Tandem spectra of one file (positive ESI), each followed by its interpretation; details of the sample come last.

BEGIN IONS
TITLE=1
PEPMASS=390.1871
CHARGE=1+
102.054 19 C4H8NO2+
129.102 5 C6H13N2O+
130.049 29 C5H8NO3+
148.060 36 C5H10NO4+
167.083 6
173.129 13 C8H17N2O2+
174.131 5
187.108 28
188.109 12
195.077 16
197.127 7 C10H17N2O2+
213.086 13 C9H13N2O4+
215.139 100 C10H19N2O3+
216.142 10
217.082 5 C8H13N2O5+
241.082 69 C10H13N2O5+
242.085 7
243.133 28 C11H19N2O4+
244.167 5
259.092 92 C10H15N2O6+
260.096 8
277.100 8
END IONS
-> Likely formula C16H27N3O8 ([M+H]+, ion C16H28N3O8+). Class: Polypeptides. Retention time: 130 s.
Ranked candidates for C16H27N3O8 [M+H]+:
- Ile-Glu-Glu, CCC(C)C(N)C(=O)NC(CCC(=O)O)C(=O)NC(CCC(=O)O)C(=O)O: 0.08
- Leu-Glu-Glu, CC(C)CC(N)C(=O)NC(CCC(=O)O)C(=O)NC(CCC(=O)O)C(=O)O: 0.08
- something else: 0.84

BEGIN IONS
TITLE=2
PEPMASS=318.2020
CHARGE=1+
128.108 10
130.049 4 C5H8NO3+
143.116 5
158.092 33 C6H12N3O2+
173.127 100 C8H17N2O2+
185.163 48 C10H21N2O+
201.122 7 C9H17N2O3+
215.138 21 C10H19N2O3+
219.134 14
END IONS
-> Likely formula C14H27N3O5 ([M+H]+, ion C14H28N3O5+). Retention time: 133 s.

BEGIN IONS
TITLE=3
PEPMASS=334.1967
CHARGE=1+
101.070 11 C4H9N2O+
123.055 10 C6H7N2O+
126.090 5 C7H12NO+
129.100 4
136.062 23 C7H8N2O+•
137.061 7
142.122 12 C8H16NO+
143.116 10
148.059 4
157.133 11 C8H17N2O+
187.143 100 C9H19N2O2+
188.146 12
200.100 4
215.141 7
244.165 5 C11H22N3O3+
255.134 4 C12H19N2O4+
END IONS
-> Likely formula C14H27N3O6 ([M+H]+, ion C14H28N3O6+). Retention time: 134 s.

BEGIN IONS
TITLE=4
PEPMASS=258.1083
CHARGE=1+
102.056 7
109.081 5
110.071 14 C5H8N3+
112.085 6
114.055 5
129.064 11
129.102 9 C6H13N2O+
130.050 100 C5H8NO3+
131.051 7
147.076 9 C5H11N2O3+
162.084 4
167.082 15 C8H11N2O2+
180.066 5
185.098 6
195.075 19 C9H11N2O3+
200.088 5
212.104 4
213.087 13
223.072 7
223.152 4
241.084 5
242.188 5
END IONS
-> Ion formula C10H16N3O5+; adduct and structure open. Class: Carboxylic acids and derivatives. Retention time: 137 s.
Ranked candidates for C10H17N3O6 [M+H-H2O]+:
- gamma-Glutamylglutamine, NC(=O)CCC(NC(=O)CCC(N)C(=O)O)C(=O)O: 0.30
- something else: 0.70

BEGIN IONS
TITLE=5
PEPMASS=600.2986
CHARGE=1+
116.069 15
129.101 50 C6H13N2O+
187.108 11
195.114 11
201.123 21 C9H17N2O3+
203.068 12 C10H9N3O2+•
214.119 10
222.124 18 C13H18O3+•
228.050 19
229.117 21 C10H17N2O4+
240.134 100 C11H18N3O3+
241.135 13
245.076 34 C9H13N2O6+
262.102 47 C9H16N3O6+
321.191 62 C16H25N4O3+
339.201 75
340.205 17
361.173 10 C19H25N2O5+
436.218 17 C20H30N5O6+
453.248 17
454.233 16
600.297 69 C25H42N7O10+ precursor
END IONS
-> Likely formula C25H41N7O10 ([M+H]+, ion C25H42N7O10+). Retention time: 137 s.
Ranked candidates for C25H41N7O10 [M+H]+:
- CC(C)C(NC(=O)C(CCCCN)NC(=O)C1CCC(=O)N1)C(=O)NC(CC(N)=O)C(=O)NC(CCC(=O)O)C(=O)O (in silico): 0.15
- something else: 0.85

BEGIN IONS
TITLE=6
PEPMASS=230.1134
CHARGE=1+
110.072 3
113.070 12 C5H9N2O+
115.085 3 C5H11N2O+
129.102 3 C6H13N2O+
138.102 7 C7H12N3+
139.085 12 C7H11N2O+
141.064 11
159.076 13 C6H11N2O3+
166.096 3 C8H12N3O+
184.108 71 C8H14N3O2+
185.110 11
212.103 10 C9H14N3O3+
230.114 100 C9H16N3O4+ precursor
END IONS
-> Likely formula C9H15N3O4 ([M+H]+, ion C9H16N3O4+). Class: Carboxylic acids and derivatives. Retention time: 145 s.

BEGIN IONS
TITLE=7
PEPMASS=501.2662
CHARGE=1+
157.133 58 C8H17N2O+
158.136 5
184.106 5 C8H14N3O2+
185.092 5 C8H13N2O3+
185.128 28 C9H17N2O2+
203.102 100 C8H15N2O4+
204.106 7
212.102 6 C9H14N3O3+
213.087 6
228.132 4
241.081 24
282.143 5 C13H20N3O4+
283.092 41 C12H15N2O6+
284.096 4
299.134 8 C12H19N4O5+
299.169 8
300.118 13 C12H18N3O6+
317.144 14 C12H21N4O6+
END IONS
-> Likely formula C21H36N6O8 ([M+H]+, ion C21H37N6O8+). Class: Polypeptides. Retention time: 150 s.
Ranked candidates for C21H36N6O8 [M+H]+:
- CC(C)CC(NC(=O)C(C)N)C(=O)NC(CC(N)=O)C(=O)N1CCCC1C(=O)NC(CO)C(=O)O (in silico): 0.07
- CCC(C)C(NC(=O)C(C)N)C(=O)NC(CC(N)=O)C(=O)N1CCCC1C(=O)NC(CO)C(=O)O (in silico): 0.04
- something else: 0.89

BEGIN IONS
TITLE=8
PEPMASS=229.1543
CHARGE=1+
99.057 6
108.071 5
110.068 5
113.068 13
132.100 5
137.104 8
138.098 4
139.084 6
141.062 12
142.085 8 C7H12NO2+
159.076 24 C6H11N2O3+
164.982 5
167.096 6
176.025 5
181.060 4
183.145 5
184.108 100
185.110 10
204.017 4
212.109 13
213.108 6
229.153 25 C11H21N2O3+ precursor
END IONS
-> Ion formula C11H21N2O3+; adduct and structure open. May be an in-source fragment. Retention time: 151 s.

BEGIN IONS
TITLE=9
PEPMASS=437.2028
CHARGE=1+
136.075 54 C8H10NO+
137.078 4
203.102 100 C8H15N2O4+
204.105 9
207.112 19 C11H15N2O2+
END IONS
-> Likely formula C20H28N4O7 ([M+H]+, ion C20H29N4O7+). Class: Polypeptides. Retention time: 159 s.
Ranked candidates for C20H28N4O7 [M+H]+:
- CC(N)C(=O)NC(Cc1ccc(O)cc1)C(=O)N1CCCC1C(=O)NC(CO)C(=O)O (in silico): 0.21
- something else: 0.79

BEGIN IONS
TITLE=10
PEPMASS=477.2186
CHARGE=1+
102.054 5 C4H8NO2+
118.085 7 C5H12NO2+
140.069 13 C7H10NO2+
158.080 9 C7H12NO3+
159.076 4 C6H11N2O3+
167.079 6
168.065 11 C8H10NO3+
183.112 38 C9H15N2O2+
185.090 14
186.077 6
203.102 100 C8H15N2O4+
204.104 9
213.086 6 C9H13N2O4+
229.118 56 C10H17N2O4+
230.123 5
231.097 48 C9H15N2O5+
241.082 8 C10H13N2O5+
247.128 5 C10H19N2O5+
259.092 8 C10H15N2O6+
360.139 6 C14H22N3O8+
END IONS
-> Likely formula C19H32N4O10 ([M+H]+, ion C19H33N4O10+). Class: Polypeptides. Retention time: 159 s.
Ranked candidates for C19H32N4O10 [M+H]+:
- CC(C)C(NC(=O)C(CCC(=O)O)NC(=O)C(CCC(=O)O)NC(=O)C(N)C(C)O)C(=O)O (in silico): 0.14
- something else: 0.86

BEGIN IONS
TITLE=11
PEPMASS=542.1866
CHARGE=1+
102.055 8 C4H8NO2+
130.049 29 C5H8NO3+
141.101 43 C7H13N2O+
147.076 47 C5H11N2O3+
153.065 8 C7H9N2O2+
159.111 16
169.097 41
199.110 10
213.089 11
223.073 12
239.081 26 C14H11N2O2+
240.096 26 C10H14N3O4+
241.083 67
252.135 29
258.107 82 C10H16N3O5+
259.111 15
267.074 16 C8H16N2O6P+
276.119 25 C8H23NO7P+
280.130 20
298.140 100 C11H25NO6P+
299.140 16
444.207 20 C18H30N5O8+
END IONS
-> Likely formula C18H32N5O12P ([M+H]+, ion C18H33N5O12P+). Retention time: 165 s.

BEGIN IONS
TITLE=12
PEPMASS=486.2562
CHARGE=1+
131.119 17
148.060 5 C5H10NO4+
181.095 5
208.099 11 C14H12N2+•
209.093 4
214.157 5
225.128 6
242.149 9 C11H20N3O3+
245.113 100 C10H17N2O5+
246.116 13
END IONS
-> Ion formula C21H36N5O8+; adduct and structure open. Retention time: 166 s.

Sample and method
Source: Staphylococcus aureus
Acquired on: maXis
Medium: BHI broth, anaerobic
Material: culture supernatant
Treatment: monoculture
Extract: methanol-water (4:1)
Time: day 11
Strain: JE2
Title: C.acnes and S.aureus BHI coculture
Repository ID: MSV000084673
